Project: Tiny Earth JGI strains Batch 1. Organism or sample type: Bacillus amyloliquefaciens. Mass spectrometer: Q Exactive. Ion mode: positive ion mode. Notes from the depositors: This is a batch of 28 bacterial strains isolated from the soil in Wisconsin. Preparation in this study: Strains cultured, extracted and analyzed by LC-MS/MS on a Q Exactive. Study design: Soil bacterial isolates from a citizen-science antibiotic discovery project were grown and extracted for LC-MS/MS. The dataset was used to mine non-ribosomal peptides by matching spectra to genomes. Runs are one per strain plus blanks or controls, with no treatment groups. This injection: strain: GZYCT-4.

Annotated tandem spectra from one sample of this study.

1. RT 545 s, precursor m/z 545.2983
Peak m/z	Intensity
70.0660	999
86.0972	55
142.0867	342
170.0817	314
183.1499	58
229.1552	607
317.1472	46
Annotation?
Likely formula C28H40N4O7 ([M+H]+, ion C28H41N4O7+).
Candidates for C28H40N4O7 [M+H]+, with the chance of each: CCC(C)C(NC(=O)C1CCCN1C(=O)C(Cc1ccccc1)NC(=O)C1CCCN1C(=O)C(C)O)C(=O)O (in silico) (7%); CC(C)CC(NC(=O)C1CCCN1C(=O)C(Cc1ccccc1)NC(=O)C1CCCN1C(=O)C(C)O)C(=O)O (in silico) (3%); something else (90%)

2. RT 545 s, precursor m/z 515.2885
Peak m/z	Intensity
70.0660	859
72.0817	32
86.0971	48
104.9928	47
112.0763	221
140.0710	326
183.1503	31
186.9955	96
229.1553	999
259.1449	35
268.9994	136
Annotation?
Composition C27H39N4O6+; not identified further.

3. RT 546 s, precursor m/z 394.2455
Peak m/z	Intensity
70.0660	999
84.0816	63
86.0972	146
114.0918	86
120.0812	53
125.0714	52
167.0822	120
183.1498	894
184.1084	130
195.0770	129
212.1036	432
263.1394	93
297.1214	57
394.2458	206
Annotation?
Likely formula C19H31N5O4 ([M+H]+, ion C19H32N5O4+).

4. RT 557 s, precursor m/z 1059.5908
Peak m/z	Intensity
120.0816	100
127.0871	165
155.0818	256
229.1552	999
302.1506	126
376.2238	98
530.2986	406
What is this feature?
Composition C54H79N10O12+; not identified further. Likely class: Polypeptides.
Candidates for C27H39N5O6 [2M+H]+, with the chance of each: CCC(C)C(NC(=O)C1CCCN1C(=O)C(Cc1ccccc1)NC(=O)C1CCCN1C(=O)CN)C(=O)O (30%); CC(C)CC(NC(=O)C1CCCN1C(=O)C(Cc1ccccc1)NC(=O)C1CCCN1C(=O)CN)C(=O)O (21%); something else (49%)

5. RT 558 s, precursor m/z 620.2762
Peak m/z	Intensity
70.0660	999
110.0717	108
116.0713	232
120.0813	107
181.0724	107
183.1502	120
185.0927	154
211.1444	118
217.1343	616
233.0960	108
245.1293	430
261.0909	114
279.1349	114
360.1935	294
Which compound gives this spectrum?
Likely formula C29H41N5O8S ([M+H]+, ion C29H42N5O8S+). Likely class: Polypeptides.
Candidates for C29H41N5O8S [M+H]+, with the chance of each: CSCCC(NC(=O)C(N)CCC(=O)O)C(=O)N1CCCC1C(=O)NC(Cc1ccccc1)C(=O)N1CCCC1C(=O)O (in silico) (23%); something else (77%)

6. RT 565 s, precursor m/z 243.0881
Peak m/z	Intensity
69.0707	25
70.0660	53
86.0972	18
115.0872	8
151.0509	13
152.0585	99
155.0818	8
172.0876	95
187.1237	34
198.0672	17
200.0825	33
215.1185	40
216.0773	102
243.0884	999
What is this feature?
C12H10N4O2, seen as [M+H]+; assigned to lumichrome, Cc1cc2nc3[nH]c(=O)[nH]c(=O)c3nc2cc1C.
Candidates for C12H10N4O2 [M+H]+, with the chance of each: lumichrome, Cc1cc2nc3[nH]c(=O)[nH]c(=O)c3nc2cc1C (91%); something else (9%)

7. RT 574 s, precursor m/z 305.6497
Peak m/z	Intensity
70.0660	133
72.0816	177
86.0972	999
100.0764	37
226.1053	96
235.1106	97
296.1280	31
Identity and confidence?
No annotation.

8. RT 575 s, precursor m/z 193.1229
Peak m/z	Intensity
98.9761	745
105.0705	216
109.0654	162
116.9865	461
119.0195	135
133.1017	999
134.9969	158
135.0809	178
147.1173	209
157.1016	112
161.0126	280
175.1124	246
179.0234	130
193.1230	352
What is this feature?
Composition C12H17O2+; not identified further.
Candidates for C12H18O3 [M+H-H2O]+, with the chance of each: Jasmonic acid, CCC=CCC1C(=O)CCC1CC(=O)O (21%); something else (79%)

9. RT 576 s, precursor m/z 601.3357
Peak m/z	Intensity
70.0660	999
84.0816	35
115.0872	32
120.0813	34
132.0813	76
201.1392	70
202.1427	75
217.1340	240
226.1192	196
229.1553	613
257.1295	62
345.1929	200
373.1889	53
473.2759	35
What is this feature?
Likely formula C30H44N6O7 ([M+H]+, ion C30H45N6O7+). Likely class: Polypeptides.

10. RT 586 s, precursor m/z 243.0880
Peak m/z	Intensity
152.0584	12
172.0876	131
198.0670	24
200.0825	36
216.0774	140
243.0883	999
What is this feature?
C12H10N4O2, seen as [M+H]+; assigned to lumichrome, Cc1cc2nc3[nH]c(=O)[nH]c(=O)c3nc2cc1C.
Candidates for C12H10N4O2 [M+H]+, with the chance of each: lumichrome, Cc1cc2nc3[nH]c(=O)[nH]c(=O)c3nc2cc1C (95%); something else (5%)

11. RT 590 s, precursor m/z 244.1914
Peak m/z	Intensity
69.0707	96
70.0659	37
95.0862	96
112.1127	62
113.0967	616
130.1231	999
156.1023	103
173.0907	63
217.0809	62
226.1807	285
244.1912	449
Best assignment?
Likely formula C13H25NO3 ([M+H]+, ion C13H26NO3+).
Candidates for C13H25NO3 [M+H]+, with the chance of each: 6-hydroxy-N-(6-oxoheptyl)hexanamide, CC(=O)CCCCCNC(=O)CCCCCO (50%); something else (50%)

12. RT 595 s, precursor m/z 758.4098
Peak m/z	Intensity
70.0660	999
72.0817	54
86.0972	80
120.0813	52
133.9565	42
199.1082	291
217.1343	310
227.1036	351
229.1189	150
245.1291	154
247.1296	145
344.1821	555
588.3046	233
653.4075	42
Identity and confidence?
Likely formula C37H55N7O10 ([M+H]+, ion C37H56N7O10+).
Candidates for C37H55N7O10 [M+H]+, with the chance of each: CC(NC(=O)C(N)C(C)C)C(=O)N1CCCC1C(=O)NC(Cc1ccccc1)C(=O)N1CCCC1C(=O)NC(CCC(=O)O)C(=O)NC(C(=O)O)C(C)C (in silico) (19%); something else (81%)
